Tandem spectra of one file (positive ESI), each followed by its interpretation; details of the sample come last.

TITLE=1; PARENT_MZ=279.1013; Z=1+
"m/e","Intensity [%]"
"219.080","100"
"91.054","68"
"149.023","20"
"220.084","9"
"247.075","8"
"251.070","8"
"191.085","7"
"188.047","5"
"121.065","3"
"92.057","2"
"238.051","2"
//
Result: Ion formula C18H15O3+; adduct and structure open. RT 10.7 min.
Peak assignments: m/z 251.070 C16H11O3+; m/z 247.075 C17H11O2+; m/z 219.080 C16H11O+; m/z 191.085 C15H11+; m/z 149.023 C8H5O3+; m/z 91.054 C7H7+

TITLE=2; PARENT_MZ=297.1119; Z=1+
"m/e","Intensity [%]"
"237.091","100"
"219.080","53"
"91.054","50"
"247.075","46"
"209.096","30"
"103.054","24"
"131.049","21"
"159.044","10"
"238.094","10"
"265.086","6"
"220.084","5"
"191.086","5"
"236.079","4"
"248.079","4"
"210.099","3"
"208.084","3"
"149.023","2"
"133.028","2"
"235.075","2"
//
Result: C18H17O4+; most likely C18H16O4 as [M+H]+. No structure assigned. RT 10.7 min.
Peak assignments: m/z 265.086 C17H13O3+; m/z 247.075 C17H11O2+; m/z 237.091 C16H13O2+; m/z 219.080 C16H11O+; m/z 209.096 C15H13O+; m/z 191.086 C15H11+; m/z 159.044 C10H7O2+; m/z 131.049 C9H7O+; m/z 103.054 C8H7+; m/z 91.054 C7H7+

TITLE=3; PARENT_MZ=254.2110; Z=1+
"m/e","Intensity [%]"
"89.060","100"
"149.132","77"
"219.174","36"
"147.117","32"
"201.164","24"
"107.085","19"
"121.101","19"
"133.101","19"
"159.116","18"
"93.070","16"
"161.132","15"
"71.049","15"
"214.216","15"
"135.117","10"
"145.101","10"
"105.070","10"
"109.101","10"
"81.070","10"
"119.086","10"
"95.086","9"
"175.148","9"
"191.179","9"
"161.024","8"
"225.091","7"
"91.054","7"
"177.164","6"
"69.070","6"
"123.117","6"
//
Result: C15H28NO2+; most likely C15H24O2 as [M+NH4]+. No structure assigned. RT 10.7 min.
Peak assignments: m/z 219.174 C15H23O+; m/z 201.164 C15H21+; m/z 191.179 C14H23+; m/z 177.164 C13H21+; m/z 175.148 C13H19+; m/z 161.132 C12H17+; m/z 159.116 C12H15+; m/z 149.132 C11H17+; m/z 135.117 C10H15+; m/z 133.101 C10H13+; m/z 123.117 C9H15+; m/z 121.101 C9H13+; m/z 119.086 C9H11+; m/z 109.101 C8H13+; m/z 107.085 C8H11+; m/z 105.070 C8H9+; m/z 95.086 C7H11+; m/z 93.070 C7H9+; m/z 91.054 C7H7+; m/z 81.070 C6H9+; m/z 71.049 C4H7O+; m/z 69.070 C5H9+

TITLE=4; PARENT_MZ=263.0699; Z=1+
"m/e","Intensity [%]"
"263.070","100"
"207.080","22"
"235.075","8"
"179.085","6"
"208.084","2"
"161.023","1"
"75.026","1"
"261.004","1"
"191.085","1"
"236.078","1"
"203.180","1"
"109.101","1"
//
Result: C17H11O3+; most likely C17H10O3 as [M+H]+. No structure assigned. RT 10.7 min.
Peak assignments: m/z 263.070 C17H11O3+ precursor; m/z 235.075 C16H11O2+; m/z 207.080 C15H11O+; m/z 179.085 C14H11+; m/z 161.023 C9H5O3+
Structure candidates for C17H10O3 [M+H]+, most likely first: 7-phenylfuro[3,2-h]chromen-6-one, O=c1c(-c2ccccc2)coc2c1ccc1ccoc12: 0.08; 4-phenylfuro[2,3-h]chromen-2-one, O=c1cc(-c2ccccc2)c2ccc3occc3c2o1: 0.04; other: 0.88

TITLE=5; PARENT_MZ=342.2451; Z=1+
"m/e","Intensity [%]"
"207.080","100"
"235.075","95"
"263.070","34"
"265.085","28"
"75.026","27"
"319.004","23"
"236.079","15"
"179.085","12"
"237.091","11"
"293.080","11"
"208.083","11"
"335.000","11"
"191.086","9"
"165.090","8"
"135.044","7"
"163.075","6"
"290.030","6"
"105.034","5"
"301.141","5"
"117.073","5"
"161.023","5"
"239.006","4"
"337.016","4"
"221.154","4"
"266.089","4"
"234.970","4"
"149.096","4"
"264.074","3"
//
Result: Unknown. RT 10.8 min.

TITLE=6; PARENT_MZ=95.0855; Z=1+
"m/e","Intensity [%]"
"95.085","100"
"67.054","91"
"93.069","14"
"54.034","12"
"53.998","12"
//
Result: Ion formula C7H11+; adduct and structure open. RT 10.8 min.
Peak assignments: m/z 95.085 C7H11+ precursor; m/z 67.054 C5H7+

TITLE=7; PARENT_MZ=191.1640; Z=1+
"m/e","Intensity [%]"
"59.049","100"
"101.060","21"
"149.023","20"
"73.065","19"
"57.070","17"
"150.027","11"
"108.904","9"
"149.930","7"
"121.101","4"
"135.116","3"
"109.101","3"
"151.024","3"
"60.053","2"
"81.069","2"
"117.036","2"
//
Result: C10H23O3+; most likely C10H22O3 as [M+H]+. No structure assigned. RT 10.8 min.
Peak assignments: m/z 101.060 C5H9O2+; m/z 73.065 C4H9O+; m/z 59.049 C3H7O+; m/z 57.070 C4H9+
Structure candidates for C10H22O3 [M+H]+, most likely first: 1-(1-butoxypropan-2-yloxy)propan-2-ol, CCCCOCC(C)OCC(C)O: 0.17; 3-(3-butoxypropoxy)propan-1-ol, CCCCOCCCOCCCO (in silico): 0.03; other: 0.80

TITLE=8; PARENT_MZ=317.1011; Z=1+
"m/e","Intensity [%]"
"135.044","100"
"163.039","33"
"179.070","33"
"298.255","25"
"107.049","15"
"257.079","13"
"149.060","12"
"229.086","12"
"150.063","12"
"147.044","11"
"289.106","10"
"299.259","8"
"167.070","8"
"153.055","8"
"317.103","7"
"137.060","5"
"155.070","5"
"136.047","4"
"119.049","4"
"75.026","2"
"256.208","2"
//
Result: C17H17O6+; most likely C17H16O6 as [M+H]+. No structure assigned. RT 10.8 min.
Peak assignments: m/z 317.103 C17H17O6+ precursor; m/z 289.106 C16H17O5+; m/z 229.086 C14H13O3+; m/z 179.070 C10H11O3+; m/z 167.070 C9H11O3+; m/z 163.039 C9H7O3+; m/z 155.070 C8H11O3+; m/z 153.055 C8H9O3+; m/z 149.060 C9H9O2+; m/z 147.044 C9H7O2+; m/z 137.060 C8H9O2+; m/z 135.044 C8H7O2+; m/z 107.049 C7H7O+
Structure candidates for C17H16O6 [M+H]+, most likely first: COc1cc(C2COc3cc(O)ccc3C2=O)cc(OC)c1O: 0.10; violanone, COc1ccc(C2COc3cc(O)ccc3C2=O)c(OC)c1O: 0.09; COc1cc(C2COc3cc(O)ccc3C2=O)cc(O)c1OC (in silico): 0.08; other: 0.73

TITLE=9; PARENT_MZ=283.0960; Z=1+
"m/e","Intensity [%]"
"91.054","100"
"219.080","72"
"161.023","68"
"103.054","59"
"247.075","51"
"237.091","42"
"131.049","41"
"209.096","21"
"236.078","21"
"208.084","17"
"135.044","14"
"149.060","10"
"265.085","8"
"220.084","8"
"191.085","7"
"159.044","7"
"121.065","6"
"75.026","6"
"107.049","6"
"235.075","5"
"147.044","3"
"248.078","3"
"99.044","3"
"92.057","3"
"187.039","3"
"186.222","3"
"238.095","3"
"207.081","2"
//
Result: Ion formula C17H15O4+; adduct and structure open. RT 10.8 min.
Peak assignments: m/z 265.085 C17H13O3+; m/z 247.075 C17H11O2+; m/z 237.091 C16H13O2+; m/z 235.075 C16H11O2+; m/z 219.080 C16H11O+; m/z 209.096 C15H13O+; m/z 191.085 C15H11+; m/z 161.023 C9H5O3+; m/z 159.044 C10H7O2+; m/z 149.060 C9H9O2+; m/z 135.044 C8H7O2+; m/z 131.049 C9H7O+; m/z 121.065 C8H9O+; m/z 107.049 C7H7O+; m/z 103.054 C8H7+; m/z 91.054 C7H7+

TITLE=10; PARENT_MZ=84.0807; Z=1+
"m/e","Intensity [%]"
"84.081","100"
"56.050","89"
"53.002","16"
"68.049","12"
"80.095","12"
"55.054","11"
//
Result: C5H10N+; most likely C5H9N as [M+H]+. No structure assigned. RT 10.8 min.
Peak assignments: m/z 84.081 C5H10N+ precursor; m/z 68.049 C4H6N+; m/z 56.050 C3H6N+; m/z 55.054 C4H7+
Structure candidates for C5H9N [M+H]+, most likely first: Pentanenitrile, CCCCC#N: 0.22; 1-cyclopropylaziridine, C1CC1N1CC1: 0.20; 1,2,3,6-Tetrahydropyridine, C1=CCNCC1: 0.08; other: 0.50

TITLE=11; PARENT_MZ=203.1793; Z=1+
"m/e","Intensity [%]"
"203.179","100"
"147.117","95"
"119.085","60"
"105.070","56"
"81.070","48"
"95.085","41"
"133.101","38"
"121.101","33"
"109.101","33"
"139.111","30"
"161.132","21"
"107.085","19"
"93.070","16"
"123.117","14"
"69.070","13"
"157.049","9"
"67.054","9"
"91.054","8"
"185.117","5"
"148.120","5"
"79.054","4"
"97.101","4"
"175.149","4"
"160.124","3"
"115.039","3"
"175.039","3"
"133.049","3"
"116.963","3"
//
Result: Ion formula C15H23+; adduct and structure open. RT 10.8 min.
Peak assignments: m/z 203.179 C15H23+ precursor; m/z 161.132 C12H17+; m/z 147.117 C11H15+; m/z 133.101 C10H13+; m/z 123.117 C9H15+; m/z 121.101 C9H13+; m/z 119.085 C9H11+; m/z 109.101 C8H13+; m/z 107.085 C8H11+; m/z 105.070 C8H9+; m/z 97.101 C7H13+; m/z 95.085 C7H11+; m/z 93.070 C7H9+; m/z 91.054 C7H7+; m/z 81.070 C6H9+; m/z 79.054 C6H7+; m/z 69.070 C5H9+; m/z 67.054 C5H7+

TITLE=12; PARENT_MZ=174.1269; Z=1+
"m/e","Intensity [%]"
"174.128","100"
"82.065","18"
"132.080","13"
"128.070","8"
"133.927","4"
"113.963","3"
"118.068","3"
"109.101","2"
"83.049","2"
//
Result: Ion formula C12H16N+; adduct and structure open. RT 10.8 min.
Peak assignments: m/z 174.128 C12H16N+ precursor; m/z 132.080 C9H10N+; m/z 109.101 C8H13+; m/z 82.065 C5H8N+

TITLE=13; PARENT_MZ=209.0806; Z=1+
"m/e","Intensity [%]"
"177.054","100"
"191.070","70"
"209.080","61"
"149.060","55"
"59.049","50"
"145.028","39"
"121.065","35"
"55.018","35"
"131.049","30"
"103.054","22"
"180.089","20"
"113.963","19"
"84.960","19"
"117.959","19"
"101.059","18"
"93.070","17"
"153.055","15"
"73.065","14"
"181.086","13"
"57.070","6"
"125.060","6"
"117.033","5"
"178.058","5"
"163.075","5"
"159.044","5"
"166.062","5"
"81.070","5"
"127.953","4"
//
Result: Ion formula C11H13O4+; adduct and structure open. RT 10.8 min.
Peak assignments: m/z 209.080 C11H13O4+ precursor; m/z 191.070 C11H11O3+; m/z 181.086 C10H13O3+; m/z 177.054 C10H9O3+; m/z 163.075 C10H11O2+; m/z 159.044 C10H7O2+; m/z 153.055 C8H9O3+; m/z 149.060 C9H9O2+; m/z 145.028 C9H5O2+; m/z 131.049 C9H7O+; m/z 125.060 C7H9O2+; m/z 121.065 C8H9O+; m/z 117.033 C8H5O+; m/z 103.054 C8H7+; m/z 101.059 C5H9O2+; m/z 93.070 C7H9+; m/z 81.070 C6H9+; m/z 73.065 C4H9O+; m/z 59.049 C3H7O+; m/z 57.070 C4H9+; m/z 55.018 C3H3O+
Structure candidates for C11H12O4 [M+H]+, most likely first: Sinapaldehyde, COc1cc(C=CC=O)cc(OC)c1O: 0.19; Methyl ferulate, COC(=O)C=Cc1ccc(O)c(OC)c1: 0.06; other: 0.75

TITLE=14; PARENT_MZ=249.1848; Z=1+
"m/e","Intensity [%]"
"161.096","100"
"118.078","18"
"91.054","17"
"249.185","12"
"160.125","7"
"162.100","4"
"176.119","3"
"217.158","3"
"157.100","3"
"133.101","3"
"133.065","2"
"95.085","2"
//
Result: Ion formula C16H25O2+; adduct and structure open. Possibly formed in the source. RT 10.9 min.
Peak assignments: m/z 249.185 C16H25O2+ precursor; m/z 161.096 C11H13O+; m/z 118.078 C9H10+•; m/z 91.054 C7H7+

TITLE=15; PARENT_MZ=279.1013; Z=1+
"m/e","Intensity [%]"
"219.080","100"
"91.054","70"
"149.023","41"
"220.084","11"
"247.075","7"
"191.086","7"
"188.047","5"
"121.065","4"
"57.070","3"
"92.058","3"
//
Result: Ion formula C18H15O3+; adduct and structure open. RT 10.9 min.
Peak assignments: m/z 247.075 C17H11O2+; m/z 219.080 C16H11O+; m/z 191.086 C15H11+; m/z 149.023 C8H5O3+; m/z 91.054 C7H7+

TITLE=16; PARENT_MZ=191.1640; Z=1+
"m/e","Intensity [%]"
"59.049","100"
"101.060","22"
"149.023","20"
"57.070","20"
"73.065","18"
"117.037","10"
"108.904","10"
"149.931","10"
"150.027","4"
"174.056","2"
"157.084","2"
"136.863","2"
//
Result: C10H23O3+; most likely C10H22O3 as [M+H]+. No structure assigned. Likely class: Organooxygen compounds. RT 11.0 min.
Peak assignments: m/z 101.060 C5H9O2+; m/z 73.065 C4H9O+; m/z 59.049 C3H7O+; m/z 57.070 C4H9+
Structure candidates for C10H22O3 [M+H]+, most likely first: 1-(1-butoxypropan-2-yloxy)propan-2-ol, CCCCOCC(C)OCC(C)O: 0.17; 3-(3-butoxypropoxy)propan-1-ol, CCCCOCCCOCCCO (in silico): 0.03; other: 0.80

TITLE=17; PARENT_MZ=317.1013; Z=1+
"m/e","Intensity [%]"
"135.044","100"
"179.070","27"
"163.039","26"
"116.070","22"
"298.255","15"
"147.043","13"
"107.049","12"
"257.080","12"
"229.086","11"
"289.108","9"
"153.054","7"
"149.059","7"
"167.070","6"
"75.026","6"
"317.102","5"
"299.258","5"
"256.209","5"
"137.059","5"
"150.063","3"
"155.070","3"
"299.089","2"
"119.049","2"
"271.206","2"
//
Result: C17H17O6+; most likely C17H16O6 as [M+H]+. No structure assigned. RT 11.0 min.
Peak assignments: m/z 317.102 C17H17O6+ precursor; m/z 257.080 C15H13O4+; m/z 229.086 C14H13O3+; m/z 179.070 C10H11O3+; m/z 167.070 C9H11O3+; m/z 163.039 C9H7O3+; m/z 153.054 C8H9O3+; m/z 149.059 C9H9O2+; m/z 147.043 C9H7O2+; m/z 137.059 C8H9O2+; m/z 135.044 C8H7O2+; m/z 107.049 C7H7O+
Structure candidates for C17H16O6 [M+H]+, most likely first: COc1cc(C2COc3cc(O)ccc3C2=O)cc(OC)c1O: 0.10; violanone, COc1ccc(C2COc3cc(O)ccc3C2=O)c(OC)c1O: 0.09; COc1cc(C2COc3cc(O)ccc3C2=O)cc(O)c1OC (in silico): 0.08; other: 0.73

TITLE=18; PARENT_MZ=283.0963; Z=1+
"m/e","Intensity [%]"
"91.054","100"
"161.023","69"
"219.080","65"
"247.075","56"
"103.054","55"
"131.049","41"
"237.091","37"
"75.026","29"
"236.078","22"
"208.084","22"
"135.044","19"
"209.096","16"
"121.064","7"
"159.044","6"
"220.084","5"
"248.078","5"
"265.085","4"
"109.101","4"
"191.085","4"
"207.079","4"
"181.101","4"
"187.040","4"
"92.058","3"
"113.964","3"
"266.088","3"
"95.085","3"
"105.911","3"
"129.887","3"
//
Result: Ion formula C17H15O4+; adduct and structure open. RT 11.0 min.
Peak assignments: m/z 265.085 C17H13O3+; m/z 247.075 C17H11O2+; m/z 237.091 C16H13O2+; m/z 219.080 C16H11O+; m/z 209.096 C15H13O+; m/z 161.023 C9H5O3+; m/z 159.044 C10H7O2+; m/z 135.044 C8H7O2+; m/z 131.049 C9H7O+; m/z 121.064 C8H9O+; m/z 103.054 C8H7+; m/z 91.054 C7H7+

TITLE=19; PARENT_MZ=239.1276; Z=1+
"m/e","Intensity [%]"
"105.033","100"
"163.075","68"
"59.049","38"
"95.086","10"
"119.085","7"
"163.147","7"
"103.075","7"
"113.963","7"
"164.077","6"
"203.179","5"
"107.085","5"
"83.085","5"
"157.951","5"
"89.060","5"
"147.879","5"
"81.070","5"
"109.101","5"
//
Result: C13H19O4+; most likely C13H18O4 as [M+H]+. No structure assigned. RT 11.0 min.
Peak assignments: m/z 163.075 C10H11O2+; m/z 119.085 C9H11+; m/z 109.101 C8H13+; m/z 107.085 C8H11+; m/z 105.033 C7H5O+; m/z 103.075 C5H11O2+; m/z 95.086 C7H11+; m/z 89.060 C4H9O2+; m/z 83.085 C6H11+; m/z 81.070 C6H9+; m/z 59.049 C3H7O+
Structure candidates for C13H18O4 [M+H]+, most likely first: 2-[2-(2-methoxyethoxy)ethoxy]-1-phenylethanone, COCCOCCOCC(=O)c1ccccc1: 0.14; 1-(2-hydroxypropoxy)propan-2-yl benzoate, CC(O)COCC(C)OC(=O)c1ccccc1: 0.09; other: 0.77

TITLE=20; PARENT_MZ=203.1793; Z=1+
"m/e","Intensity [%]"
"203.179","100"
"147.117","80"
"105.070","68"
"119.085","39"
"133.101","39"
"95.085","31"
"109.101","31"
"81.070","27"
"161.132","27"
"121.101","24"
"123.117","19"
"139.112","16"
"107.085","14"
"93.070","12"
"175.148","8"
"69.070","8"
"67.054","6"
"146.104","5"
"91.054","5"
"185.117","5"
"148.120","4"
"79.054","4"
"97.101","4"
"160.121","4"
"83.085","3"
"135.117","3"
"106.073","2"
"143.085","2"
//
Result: Ion formula C15H23+; adduct and structure open. RT 11.0 min.
Peak assignments: m/z 203.179 C15H23+ precursor; m/z 175.148 C13H19+; m/z 161.132 C12H17+; m/z 147.117 C11H15+; m/z 133.101 C10H13+; m/z 123.117 C9H15+; m/z 121.101 C9H13+; m/z 119.085 C9H11+; m/z 109.101 C8H13+; m/z 107.085 C8H11+; m/z 105.070 C8H9+; m/z 97.101 C7H13+; m/z 95.085 C7H11+; m/z 93.070 C7H9+; m/z 91.054 C7H7+; m/z 83.085 C6H11+; m/z 81.070 C6H9+; m/z 79.054 C6H7+; m/z 69.070 C5H9+; m/z 67.054 C5H7+

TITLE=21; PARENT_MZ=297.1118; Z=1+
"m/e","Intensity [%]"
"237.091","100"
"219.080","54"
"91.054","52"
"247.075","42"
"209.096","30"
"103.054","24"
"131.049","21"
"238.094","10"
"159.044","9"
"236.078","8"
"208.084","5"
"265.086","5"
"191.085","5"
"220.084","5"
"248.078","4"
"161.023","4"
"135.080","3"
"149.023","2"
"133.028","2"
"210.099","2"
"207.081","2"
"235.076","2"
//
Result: C18H17O4+; most likely C18H16O4 as [M+H]+. No structure assigned. RT 11.0 min.
Peak assignments: m/z 265.086 C17H13O3+; m/z 247.075 C17H11O2+; m/z 237.091 C16H13O2+; m/z 219.080 C16H11O+; m/z 209.096 C15H13O+; m/z 191.085 C15H11+; m/z 161.023 C9H5O3+; m/z 159.044 C10H7O2+; m/z 131.049 C9H7O+; m/z 103.054 C8H7+; m/z 91.054 C7H7+

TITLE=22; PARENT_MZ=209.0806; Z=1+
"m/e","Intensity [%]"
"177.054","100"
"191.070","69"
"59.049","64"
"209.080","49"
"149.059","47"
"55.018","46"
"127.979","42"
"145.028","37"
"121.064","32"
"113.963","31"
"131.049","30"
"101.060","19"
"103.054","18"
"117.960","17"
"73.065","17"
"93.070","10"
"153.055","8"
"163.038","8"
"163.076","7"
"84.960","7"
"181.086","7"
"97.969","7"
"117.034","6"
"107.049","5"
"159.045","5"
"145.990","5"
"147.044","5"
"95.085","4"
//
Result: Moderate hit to Sinapaldehyde, COc1cc(C=CC=O)cc(OC)c1O; C11H12O4 as [M+H]+. The formula is firmer than the structure. RT 11.0 min.
Peak assignments: m/z 209.080 C11H13O4+ precursor; m/z 191.070 C11H11O3+; m/z 177.054 C10H9O3+; m/z 159.045 C10H7O2+; m/z 153.055 C8H9O3+; m/z 149.059 C9H9O2+; m/z 147.044 C9H7O2+; m/z 145.028 C9H5O2+; m/z 131.049 C9H7O+; m/z 121.064 C8H9O+; m/z 117.034 C8H5O+; m/z 107.049 C7H7O+; m/z 103.054 C8H7+; m/z 93.070 C7H9+; m/z 55.018 C3H3O+

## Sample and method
The study covers: Bacteria, Fungi
MS platform: Q Exactive Plus
Preparation in this study: Wood shavings (20 mg) extracted in 50/50 methanol/water overnight; swabs extracted in ethanol; dried and reconstituted in 5% acetonitrile/water with 0.1% formic acid; reverse phase LC-MS/MS on Q Exactive Plus.
Material: wood shavings extract
Extract: 50% methanol soak
Method: reverse phase LC-MS/MS, Q Exactive Plus
Title: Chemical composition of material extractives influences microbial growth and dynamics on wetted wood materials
Keywords: metabolomics, built environment, wood
